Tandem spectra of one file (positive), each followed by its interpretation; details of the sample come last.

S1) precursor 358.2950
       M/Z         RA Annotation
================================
   81.0702       1000    C6H9+
  123.0804        677  C8H11O+
   93.0701        577    C7H9+
   95.0857        556   C7H11+
   79.0547        546    C6H7+
   67.0548        528    C5H7+
  107.0857        485   C8H11+
  204.1014        384
  105.0701        382    C8H9+
   69.0704        375    C5H9+
  184.0730        371
  121.1011        323   C9H13+
  119.0853        323   C9H11+
  109.1014        317   C8H13+
  109.0651        301   C7H9O+
   91.0545        299    C7H7+
   55.0549        293    C4H7+
  340.2820        289
   81.0339        285   C5H5O+
  135.1168        283  C10H15+
   95.0493        270   C6H7O+
  291.1955        248
Assignment: Precursor ion composition C20H40NO4+; no structure assigned. Observed at 381 s.

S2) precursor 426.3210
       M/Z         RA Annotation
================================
   85.0288       1000  C4H5O2+
  184.0730        335
   86.0967        149  C5H12N+
   60.0814        114  C3H10N+
  124.9998         89
  104.1071         57 C5H14NO+
   57.0706         42    C4H9+
Assignment: acylcarnitine; CAR 17:2;O; C24H43NO5; [M+H]+. Observed at 405 s.

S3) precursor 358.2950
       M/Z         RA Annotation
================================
   81.0703       1000    C6H9+
   93.0701        624    C7H9+
   67.0548        622    C5H7+
   79.0546        602    C6H7+
  340.2841        522 C20H38NO3+ loss of H2O
   95.0858        494   C7H11+
   81.0339        477   C5H5O+
   69.0704        472    C5H9+
  121.1011        472   C9H13+
  109.0649        469   C7H9O+
  107.0855        436   C8H11+
   99.0807        404  C6H11O+
  123.0803        393  C8H11O+
   91.0546        372    C7H7+
   57.0341        329   C3H5O+
  105.0700        321    C8H9+
   55.0548        314    C4H7+
  131.0854        305  C10H11+
   95.0494        303   C6H7O+
   97.0651        302   C6H9O+
   71.0496        295   C4H7O+
  125.0960        221  C8H13O+
Assignment: Composition C20H40NO4+; not identified further. Estimated probability 0.99. Observed at 380 s.

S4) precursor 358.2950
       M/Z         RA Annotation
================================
   81.0703       1000    C6H9+
   67.0548        562    C5H7+
   93.0702        529    C7H9+
   79.0546        515    C6H7+
   95.0858        426   C7H11+
  121.1011        420   C9H13+
  107.0856        382   C8H11+
   69.0704        370    C5H9+
  109.0648        369   C7H9O+
   99.0807        367  C6H11O+
  123.0803        354  C8H11O+
   91.0545        349    C7H7+
   81.0339        341   C5H5O+
  340.2837        290 C20H38NO3+ loss of H2O
  105.0701        280    C8H9+
   57.0341        276   C3H5O+
   71.0496        267   C4H7O+
   97.0650        262   C6H9O+
   55.0549        260    C4H7+
   95.0493        246   C6H7O+
  119.0855        240   C9H11+
  131.0854        240  C10H11+
Assignment: Composition C20H40NO4+; not identified further. Estimated probability 0.99. Observed at 379 s.

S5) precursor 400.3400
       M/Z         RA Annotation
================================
  297.2974       1000
  184.0732        504
   85.0288        453  C4H5O2+
   86.0967        352  C5H12N+
  296.2941        220 C19H38NO+
   57.0706        204    C4H9+
  400.3407        180 precursor
   71.0860        158   C5H11+
   81.0704         81    C6H9+
   95.0858         73   C7H11+
   93.0701         71    C7H9+
  383.2377         63
   85.1013         58   C6H13+
  333.2043         58
  121.1012         55   C9H13+
  124.9994         52
   83.0860         52   C6H11+
   70.0656         51   C4H8N+
   67.0549         50    C5H7+
  206.0208         46
   60.0815         45  C3H10N+
  119.0854         42   C9H11+
Assignment: [M+H]+ of CAR 16:0, C23H45NO4 (rule-based lipid annotation). Observed at 391 s.

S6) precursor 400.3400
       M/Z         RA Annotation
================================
   85.0287       1000  C4H5O2+
  400.3414        518 precursor
  184.0731        186
   60.0814        110  C3H10N+
   86.0967         76  C5H12N+
  125.0000         67
   57.0705         49    C4H9+
   95.0855         46   C7H11+
  341.2677         44 C20H37O4+ loss of C3H9N
  137.0456         40
Assignment: [M+H]+ of CAR 16:0, C23H45NO4 (rule-based lipid annotation). Observed at 399 s.

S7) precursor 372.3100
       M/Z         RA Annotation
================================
  283.2623       1000 C18H35O2+ loss of C3H7NO2
  184.0730        186
   57.0705        175    C4H9+
   86.0968        120  C5H12N+
   67.0549        114    C5H7+
   71.0861        106   C5H11+
   95.0858         93   C7H11+
   81.0702         43    C6H9+
Assignment: Composition C21H42NO4+; not identified further. Estimated probability 0.98. Observed at 404 s.

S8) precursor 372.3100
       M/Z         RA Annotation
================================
  283.2624       1000 C18H35O2+ loss of C3H7NO2
   57.0706        151    C4H9+
  184.0727         99
   71.0860         92   C5H11+
   86.0967         64  C5H12N+
   95.0857         55   C7H11+
   67.0548         49    C5H7+
  356.2137         48
   83.0858         43   C6H11+
   81.0703         42    C6H9+
   69.0704         42    C5H9+
   85.1012         40   C6H13+
Assignment: Composition C21H42NO4+; not identified further. Estimated probability 0.98. Observed at 403 s.

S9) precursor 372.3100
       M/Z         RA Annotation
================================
  283.2625       1000 C18H35O2+ loss of C3H7NO2
   57.0706        180    C4H9+
  184.0730         81
   71.0861         77   C5H11+
   95.0858         67   C7H11+
   81.0703         51    C6H9+
   85.1016         42   C6H13+
   83.0860         40   C6H11+
Assignment: Composition C21H42NO4+; not identified further. Estimated probability 0.98. Observed at 401 s.

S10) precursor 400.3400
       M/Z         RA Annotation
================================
   85.0287       1000  C4H5O2+
  400.3412        573 precursor
   60.0814        105  C3H10N+
  184.0728         54
  341.2672         47 C20H37O4+ loss of C3H9N
Assignment: Composition C23H46NO4+; not identified further. Likely class: Fatty Acyls. Estimated probability 1.00. Observed at 397 s.

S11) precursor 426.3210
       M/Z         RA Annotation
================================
   85.0287       1000  C4H5O2+
  184.0730        277
   60.0814        161  C3H10N+
   86.0968        127  C5H12N+
  104.1069         69 C5H14NO+
  124.9998         52
   95.0857         46   C7H11+
Assignment: acylcarnitine; CAR 17:2;O; C24H43NO5; [M+H]+. Observed at 404 s.

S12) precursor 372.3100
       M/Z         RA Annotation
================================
  283.2625       1000 C18H35O2+ loss of C3H7NO2
   57.0706        176    C4H9+
  184.0730        141
   71.0861         88   C5H11+
   86.0967         67  C5H12N+
   95.0858         65   C7H11+
  271.0995         61
  132.9956         55
   81.0702         55    C6H9+
   83.0857         51   C6H11+
   69.0703         50    C5H9+
   67.0548         46    C5H7+
Assignment: Composition C21H42NO4+; not identified further. Estimated probability 0.98. Observed at 400 s.

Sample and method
Source: Papio
Mass spectrometer: Q Exactive
Preparation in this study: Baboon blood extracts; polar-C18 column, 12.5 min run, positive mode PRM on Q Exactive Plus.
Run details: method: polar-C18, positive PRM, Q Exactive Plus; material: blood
Project: Massive UTEP BB Pos PRM 04192019
Repository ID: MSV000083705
